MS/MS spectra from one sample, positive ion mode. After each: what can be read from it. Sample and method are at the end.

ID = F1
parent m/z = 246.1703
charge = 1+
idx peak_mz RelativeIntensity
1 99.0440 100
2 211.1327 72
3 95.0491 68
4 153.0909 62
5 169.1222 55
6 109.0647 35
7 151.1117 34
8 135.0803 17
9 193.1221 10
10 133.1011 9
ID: Ion formula C12H24NO4+; adduct and structure open. Eluted at 3.6 min.
Peak assignments: 211.1327 = C12H19O3+ (H2O + NH3 lost); 193.1221 = C12H17O2+ (2 H2O + NH3 lost); 169.1222 = C10H17O2+ (C2H7NO2 lost); 153.0909 = C9H13O2+ (C3H11NO2 lost); 151.1117 = C10H15O+ (C2H9NO3 lost); 109.0647 = C7H9O+ (C5H15NO3 lost); 99.0440 = C5H7O2+ (C7H17NO2 lost); 95.0491 = C6H7O+ (C6H17NO3 lost)

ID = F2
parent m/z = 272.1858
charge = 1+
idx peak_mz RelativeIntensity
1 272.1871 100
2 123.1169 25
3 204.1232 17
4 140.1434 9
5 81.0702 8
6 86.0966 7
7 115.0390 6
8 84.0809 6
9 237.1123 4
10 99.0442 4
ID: Ion C14H26NO4+, likely [M+H]+ of C14H25NO4; structure open. Eluted at 3.6 min.
Chance of each structure for C14H25NO4 [M+H]+: CC1(C)CC(OC(=O)CCCC(=O)O)CC(C)(C)N1 (0.14); other (0.86)
Peak assignments: 272.1871 = C14H26NO4+ (precursor); 204.1232 = C9H18NO4+ (C5H8 lost); 140.1434 = C9H18N+ (C5H8O4 lost); 123.1169 = C9H15+ (C5H11NO4 lost); 115.0390 = C5H7O3+ (C9H19NO lost); 99.0442 = C5H7O2+ (C9H19NO2 lost); 86.0966 = C5H12N+ (C9H14O4 lost); 84.0809 = C5H10N+ (C9H16O4 lost); 81.0702 = C6H9+ (C8H17NO4 lost)

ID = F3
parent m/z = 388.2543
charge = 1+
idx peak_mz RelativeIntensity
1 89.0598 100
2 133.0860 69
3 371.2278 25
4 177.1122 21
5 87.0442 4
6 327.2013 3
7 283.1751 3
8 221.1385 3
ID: C16H34O9, seen as [M+NH4]+; assigned to Octaethylene glycol, OCCOCCOCCOCCOCCOCCOCCOCCO. Eluted at 3.6 min.
Chance of each structure for C16H34O9 [M+NH4]+: Octaethylene glycol, OCCOCCOCCOCCOCCOCCOCCOCCO (0.91); other (0.09)
Peak assignments: 371.2278 = C16H35O9+ (NH3 lost); 177.1122 = C8H17O4+; 89.0598 = C4H9O2+; 87.0442 = C4H7O2+

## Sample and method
Source given for the study: environmental samples
Instrument: Q Exactive
Study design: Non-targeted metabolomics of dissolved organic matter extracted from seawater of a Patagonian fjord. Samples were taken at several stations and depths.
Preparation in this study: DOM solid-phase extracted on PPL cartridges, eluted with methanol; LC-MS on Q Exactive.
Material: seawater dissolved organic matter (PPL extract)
Setting: water depth 2 m
Extract: PPL solid-phase extraction, methanol
Dataset: DOM - Patagonia Fjord
Keywords: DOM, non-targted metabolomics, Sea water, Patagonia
